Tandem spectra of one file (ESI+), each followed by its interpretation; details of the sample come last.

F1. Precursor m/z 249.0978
dominant (50-100%): 70.0656 [C4H8N+] 91.0545 [C7H7+]
intermediate (10-50%): 74.0606 [C3H8NO+] 109.0396 [C5H5N2O+] 120.0808 [C8H10N+] 124.0506 [C5H6N3O+] 146.0600 [C9H8NO+] 152.0453 [C6H6N3O2+] 160.1118 175.0865 [C10H11N2O+] 178.0970 [C9H12N3O+] 203.1176 221.1047 231.1121 249.0979 [C11H13N4O3+ (precursor)]
minor (0-10%): 51.9875 58.0658 [C3H8N+] 125.0719 [C6H9N2O+] 158.0963 161.0966 204.0760 [C10H10N3O2+] 206.0906 232.0706
Best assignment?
The ion is C11H13N4O3+. Likely class: Carboxylic acids and derivatives. It comes off at 40 s.

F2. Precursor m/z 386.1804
dominant (50-100%): 98.0603 [C5H8NO+] 126.0550 [C6H8NO2+]
intermediate (10-50%): 55.0548 [C4H7+] 70.0658 [C4H8N+] 95.0496 [C6H7O+] 144.0657 [C6H10NO3+]
minor (0-10%): 69.0341 74.0970 [C4H12N+] 81.0339 [C5H5O+] 83.0500 84.0446 97.0653 99.0445 111.0440 113.0601 [C6H9O2+] 223.8346 256.1174
Annotation?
The ion is C18H28NO8+. It comes off at 56 s.

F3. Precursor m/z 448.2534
dominant (50-100%): 176.1279 [C8H18NO3+]
intermediate (10-50%): 71.0497 [C4H7O+] 95.0494 [C6H7O+] 97.0651 [C6H9O+] 113.0599 [C6H9O2+] 115.0755 [C6H11O2+] 132.1019 [C6H14NO2+] 158.1175 [C8H16NO2+]
minor (0-10%): 55.0549 57.0705 67.0548 69.0341 [C4H5O+] 73.0656 83.0496 [C5H7O+] 88.0762 [C4H10NO+] 89.0602 [C4H9O2+] 100.0758 [C5H10NO+] 111.0444 [C6H7O2+] 114.0913 143.0703 [C7H11O3+] 223.0968
Which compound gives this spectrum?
The ion is C21H38NO9+. It comes off at 41 s.

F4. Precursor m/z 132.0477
dominant (50-100%): 87.0267 [C4H7S+] 104.0531 [C4H10NS+]
intermediate (10-50%): 122.0190
minor (0-10%): 55.9349 57.0340 [C3H5O+] 58.0294 58.0657 [C3H8N+] 70.0657 [C4H8N+] 75.0789 86.0966 88.0760 [C4H10NO+] 90.9036 99.0032 114.0371 [C5H8NS+] 115.0213 132.0456
Annotation?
The ion is C5H10NOS+. Likely class: Carboxylic acids and derivatives. It comes off at 29 s.

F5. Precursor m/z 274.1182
dominant (50-100%): 130.0650 [C9H8N+]
intermediate (10-50%): 74.0970 256.1081 [C14H14N3O2+]
minor (0-10%): 95.0491 98.0600 [C5H8NO+] 113.0713 [C5H9N2O+] 126.0544 [C6H8NO2+] 129.0656 [C5H9N2O2+] 134.0597 144.0647 146.0599 [C9H8NO+] 157.0755 [C10H9N2+] 158.0600 175.0866 228.1113 274.1193 [C14H16N3O3+ (precursor)]
Best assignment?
Likely formula C14H15N3O3 ([M+H]+, ion C14H16N3O3+). It comes off at 56 s.
Structure candidates for C14H15N3O3 [M+H]+, most likely first: 0.34 CC1NC(=O)C2CC3(O)c4ccccc4NC3N2C1=O | 0.04 CN1CC(=O)N2C3Nc4ccccc4C3C(O)C2C1=O | 0.62 none of these

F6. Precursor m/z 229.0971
dominant (50-100%): 211.0865 [C13H11N2O+] 229.0969 [C13H13N2O2+ (precursor)]
intermediate (10-50%): 182.0836 [C12H10N2+•] 220.2137
minor (0-10%): 70.0654 [C4H8N+] 75.0358 97.0649 109.1019 183.0905
Annotation?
Likely formula C13H12N2O2 ([M+H]+, ion C13H13N2O2+). It comes off at 52 s.
Structure candidates for C13H12N2O2 [M+H]+, most likely first: 0.18 2-(2-aminoanilino)benzoic acid, Nc1ccccc1Nc1ccccc1C(=O)O | 0.09 1-(9H-pyrido[3,4-b]indol-1-yl)ethane-1,2-diol, OCC(O)c1nccc2c1[nH]c1ccccc12 | 0.09 9-amino-1,2-dihydroacridine-1,2-diol, Nc1c2c(nc3ccccc13)C=CC(O)C2O | 0.64 none of these

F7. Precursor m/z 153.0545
dominant (50-100%): 107.0493 [C7H7O+]
intermediate (10-50%): 135.0439 [C8H7O2+] 135.0918
minor (0-10%): 69.0706 70.0655 71.0497 79.0546 82.0655 83.0494 [C5H7O+] 93.0702 95.0495 [C6H7O+] 97.0652 107.0857 109.0763 111.0439 111.0917 114.9712 123.0914 125.0605 125.0710 125.0963 129.9856 135.0802 153.0544 [C8H9O3+ (precursor)]
Best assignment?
The ion is C8H9O3+. Possibly formed in the source. It comes off at 33 s.

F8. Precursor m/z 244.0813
dominant (50-100%): 124.0393 [C6H6NO2+] 125.0234 [C6H5O3+]
intermediate (10-50%): 60.0449 [C2H6NO+] 72.0450 [C3H6NO+] 96.0448 [C5H6NO+] 98.0604 [C5H8NO+] 112.0393 [C5H6NO2+] 114.0548 [C5H8NO2+] 142.0498 [C6H8NO3+] 166.0497 [C8H8NO3+]
minor (0-10%): 126.9953 160.0595 184.0607 [C8H10NO4+] 199.1077 202.0706 [C8H12NO5+] 223.8149 223.8369
Which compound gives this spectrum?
The ion is C10H14NO6+. It comes off at 46 s.

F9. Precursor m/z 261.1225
dominant (50-100%): 70.0656 [C4H8N+ pyrrolinium (proline/pyrrolidine immonium)] 107.0493 [C7H7O+ hydroxybenzyl] 136.0756 [C8H10NO+ tyrosine immonium] 197.1282 261.1236 [C14H17N2O3+ (precursor)]
intermediate (10-50%): 154.0737 [C7H10N2O2+•] 155.0813 [C7H11N2O2+ from *C1N=C(O)C2CCCN2C1=O]
minor (0-10%): 97.0658 98.0602 [C5H8NO+] 113.0707 [C5H9N2O+] 119.0836 141.1022 147.0434 [C9H7O2+] 169.1327 188.1075 [C12H14NO+] 222.0221 233.1280 [C13H17N2O2+]
Best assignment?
[M+H]+, C14H16N2O3, c1(CC2N=C(O)C3CCCN3C2=O)ccc(O)cc1, cyclo(tyrosyl-prolyl) [level 2]. (Organic acids and derivatives > Carboxylic acids and derivatives). It comes off at 51 s.

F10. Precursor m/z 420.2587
dominant (50-100%): 69.0341 [C4H5O+] 113.0598 [C6H9O2+] 176.1281 [C8H18NO3+]
intermediate (10-50%): 69.0703 [C5H9+] 97.0650 [C6H9O+] 115.0754 [C6H11O2+] 132.1020 [C6H14NO2+] 158.1175 [C8H16NO2+]
minor (0-10%): 57.0703 [C4H9+] 71.0494 [C4H7O+] 71.0860 [C5H11+] 73.0652 85.1013 [C6H13+] 88.0759 [C4H10NO+] 95.0495 [C6H7O+] 149.0217 406.1287
Annotation?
The ion is C20H38NO8+. It comes off at 54 s.

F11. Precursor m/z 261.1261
dominant (50-100%): 197.1283 [C10H17N2O2+]
intermediate (10-50%): 70.0657 [C4H8N+] 169.1334 [C9H17N2O+] 181.0972 [C9H13N2O2+]
minor (0-10%): 84.0447 97.0649 101.0712 [C4H9N2O+] 113.1073 141.1022 [C7H13N2O+] 152.1070
Annotation?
Likely formula C11H20N2O3S ([M+H]+, ion C11H21N2O3S+). Likely class: Carboxylic acids and derivatives. It comes off at 29 s.

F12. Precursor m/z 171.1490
dominant (50-100%): 72.0449 [C3H6NO+] 89.0713 [C3H9N2O+] 171.1490 [C9H19N2O+ (precursor)]
intermediate (10-50%): 55.0549 [C4H7+] 69.0704 [C5H9+] 72.0812 [C4H10N+] 83.0860 [C6H11+] 86.0968 [C5H12N+] 97.0651 [C6H9O+] 98.0967 [C6H12N+] 114.0914 [C6H12NO+] 126.0914 [C7H12NO+] 153.1021
minor (0-10%): 75.0556 [C2H7N2O+] 79.0545 [C6H7+] 81.0705 84.0446 85.0762 [C4H9N2+] 87.0557 [C3H7N2O+] 107.0490 111.0441 115.0502 125.0597 129.1019 135.0441 143.1180 [C7H15N2O+] 148.9770 153.0551
Annotation?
Likely formula C9H18N2O ([M+H]+, ion C9H19N2O+). It comes off at 45 s.
Structure candidates for C9H18N2O [M+H]+, most likely first: 0.37 3-Cyclohexyl-1,1-dimethylurea, CN(C)C(=O)NC1CCCCC1 | 0.63 none of these

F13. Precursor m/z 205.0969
dominant (50-100%): 120.0808 [C8H10N+]
intermediate (10-50%): 131.0491 [C9H7O+] 132.0807 [C9H10N+] 177.1022 [C10H13N2O+] 205.0972 [C11H13N2O2+ (precursor)]
minor (0-10%): 82.0292 91.0546 [C7H7+] 103.0545 114.0425 148.0757 [C9H10NO+] 160.0754 [C10H10NO+]
Best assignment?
Likely formula C11H12N2O2 ([M+H]+, ion C11H13N2O2+). Likely class: Carboxylic acids and derivatives. It comes off at 41 s.
Structure candidates for C11H12N2O2 [M+H]+, most likely first: 0.35 O=C1CNC(=O)C(Cc2ccccc2)N1 | 0.65 none of these

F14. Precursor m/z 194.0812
dominant (50-100%): 134.0599 [C8H8NO+] 152.0704 [C8H10NO2+]
intermediate (10-50%): 107.0490 [C7H7O+] 135.0440 [C8H7O2+] 135.0914
minor (0-10%): 72.0447 82.9339 100.0396 148.0745 149.0596 [C9H9O2+] 176.0712 [C10H10NO2+] 182.2287 194.0804 [C10H12NO3+ (precursor)]
Annotation?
Likely formula C10H11NO3 ([M+H]+, ion C10H12NO3+). It comes off at 55 s.
Structure candidates for C10H11NO3 [M+H]+, most likely first: 0.19 N-[2-(4-Hydroxyphenyl)-2-oxoethyl]acetamide, CC(=O)NCC(=O)c1ccc(O)cc1 | 0.03 N-acetyl-2-(4-hydroxyphenyl)acetamide, CC(=O)NC(=O)Cc1ccc(O)cc1 | 0.78 none of these

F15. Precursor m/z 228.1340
dominant (50-100%): 141.1020 [C7H13N2O+] 211.1073 [C10H15N2O3+]
intermediate (10-50%): 85.0401 [C3H5N2O+] 113.0346 [C4H5N2O2+] 113.1074 [C6H13N2+] 169.0969 [C8H13N2O2+]
minor (0-10%): 69.0703 73.0402 96.0810 [C6H10N+]
What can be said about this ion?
Likely formula C10H17N3O3 ([M+H]+, ion C10H18N3O3+). Likely class: Carboxylic acids and derivatives. It comes off at 31 s.
Structure candidates for C10H17N3O3 [M+H]+, most likely first: 0.39 Cordycedipeptide A, CCC(C)C1NC(=O)C(CC(N)=O)NC1=O | 0.20 CC(C)CC1NC(=O)C(CC(N)=O)NC1=O | 0.41 none of these

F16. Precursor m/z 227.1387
dominant (50-100%): 86.0968 [C5H12N+]
intermediate (10-50%): 82.0655 [C5H8N+] 86.0607 [C4H8NO+] 114.0551 [C5H8NO2+] 114.0914 [C6H12NO+] 181.1334 [C10H17N2O+] 209.1289 [C11H17N2O2+] 227.1389 [C11H19N2O3+ (precursor)]
minor (0-10%): 67.0714 69.0344 69.0704 70.0655 72.0812 [C4H10N+] 98.0599 100.0756 [C5H10NO+] 125.0432 125.0704 [C6H9N2O+] 149.0709 153.1372 154.1220 [C9H16NO+]
Annotation?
Likely formula C11H18N2O3 ([M+H]+, ion C11H19N2O3+). Likely class: Carboxylic acids and derivatives. It comes off at 44 s.
Structure candidates for C11H18N2O3 [M+H]+, most likely first: 0.27 CC(C)CC1NC(=O)C2C(O)CCN2C1=O | 0.12 cyclo(L-Leu-L-4-Hyp), CC(C)CC1NC(=O)C2CC(O)CN2C1=O | 0.09 cyclo(2-Hydroxy-Pro-Leu), CC(C)CC1NC(=O)C2(O)CCCN2C1=O | 0.06 CCC(C)C1NC(=O)C2C(O)CCN2C1=O | 0.06 CC(C)CC1N=C(O)C2CCC(O)N2C1=O | 0.40 none of these

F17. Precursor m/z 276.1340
dominant (50-100%): 120.0808 [C8H10N+]
intermediate (10-50%): 84.0448 [C4H6NO+] 186.0908 [C12H12NO+] 231.1124 [C13H15N2O2+] 259.1073 [C14H15N2O3+]
minor (0-10%): 74.0969 [C4H12N+]
Best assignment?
The ion is C14H18N3O3+. Likely class: Carboxylic acids and derivatives. It comes off at 45 s.
Structure candidates for C14H17N3O3 [M+H]+, most likely first: 0.30 Cyclo(S-Phe-S-Gln), NC(=O)CCC1NC(=O)C(Cc2ccccc2)NC1=O | 0.70 none of these

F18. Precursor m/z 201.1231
dominant (50-100%): 86.0968 [C5H12N+]
intermediate (10-50%): 60.0450 [C2H6NO+] 114.0914 [C6H12NO+] 128.1070 [C7H14NO+] 153.1021 [C8H13N2O+] 173.1283 [C8H17N2O2+] 183.1126 [C9H15N2O2+] 201.1228 [C9H17N2O3+ (precursor)]
minor (0-10%): 69.0704 70.0292 72.0450 72.0815 85.0401 87.0557 [C3H7N2O+] 126.0914 127.0864 127.1228 138.0912 141.1021 [C7H13N2O+] 155.1176 [C8H15N2O+] 156.1018 [C8H14NO2+]
Best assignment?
Likely formula C9H16N2O3 ([M+H]+, ion C9H17N2O3+). Likely class: Carboxylic acids and derivatives. It comes off at 24 s.
Structure candidates, most likely first: 0.30 CC(C)CC1N=C(O)C(CO)N=C1O as [M+H]+ | 0.14 Cyclo-(Ile-Ser), CCC(C)C1NC(=O)C(CO)NC1=O as [M+H]+ | 0.05 Serylleucine, CC(C)CC(NC(=O)C(N)CO)C(=O)O as [M+H-H2O]+ | 0.51 none of these

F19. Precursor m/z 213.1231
dominant (50-100%): 70.0657 [C4H8N+] 72.0813 [C4H10N+] 137.0710 [C7H9N2O+] 213.1229 [C10H17N2O3+ (precursor)]
intermediate (10-50%): 71.0497 [C4H7O+] 88.0762 [C4H10NO+] 111.0552 [C5H7N2O+] 111.0916 [C6H11N2+] 125.0706 [C6H9N2O+] 167.1176 [C9H15N2O+] 195.0914 195.1120 [C10H15N2O2+]
minor (0-10%): 55.0548 [C4H7+] 73.0276 [C3H5O2+] 81.0703 [C6H9+] 86.0604 [C4H8NO+] 86.0967 [C5H12N+] 97.0761 [C5H9N2+] 100.0758 [C5H10NO+] 114.0547 [C5H8NO2+] 125.0602 [C7H9O2+] 152.0421
Annotation?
Likely formula C10H16N2O3 ([M+H]+, ion C10H17N2O3+). Likely class: Carboxylic acids and derivatives. It comes off at 41 s.
Structure candidates for C10H16N2O3 [M+H]+, most likely first: 0.06 Pro-Pro, O=C(O)C1CCCN1C(=O)C1CCCN1 | 0.05 staphyloamide B, CC(C)C1NC(=O)C2(O)CCCN2C1=O | 0.04 CC(C)C1N=C(O)C2CCC(O)N2C1=O (in silico) | 0.85 none of these

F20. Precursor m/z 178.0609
dominant (50-100%): 178.0609 [C8H8N3O2+ (precursor)]
intermediate (10-50%): 136.0505 [C6H6N3O+] 160.0504 [C8H6N3O+]
minor (0-10%): 55.9587 88.0220 93.0136 105.0703 149.0453 168.0535
What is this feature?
The ion is C8H8N3O2+. It comes off at 33 s.

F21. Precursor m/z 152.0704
dominant (50-100%): 107.0493 [C7H7O+] 135.0440 [C8H7O2+]
intermediate (10-50%): 95.0495 [C6H7O+] 134.0600 [C8H8NO+] 152.0703 [C8H10NO2+ (precursor)]
minor (0-10%): 79.0547 [C6H7+] 128.9865
What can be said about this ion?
The ion is C8H10NO2+. It comes off at 42 s.

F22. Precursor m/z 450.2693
dominant (50-100%): 113.0599 [C6H9O2+] 176.1279 [C8H18NO3+]
intermediate (10-50%): 69.0340 [C4H5O+] 95.0495 [C6H7O+] 97.0652 [C6H9O+] 132.1018 [C6H14NO2+] 158.1171 [C8H16NO2+]
minor (0-10%): 67.0547 [C5H7+] 71.0497 85.0650 88.0761 [C4H10NO+] 114.0917 127.0753 [C7H11O2+] 131.0704 139.0758 145.0858
Best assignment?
The ion is C21H40NO9+. Likely class: Organooxygen compounds. It comes off at 29 s.

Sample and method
Organism or sample type: Streptomyces sp.
Instrument: Q Exactive HF
Study: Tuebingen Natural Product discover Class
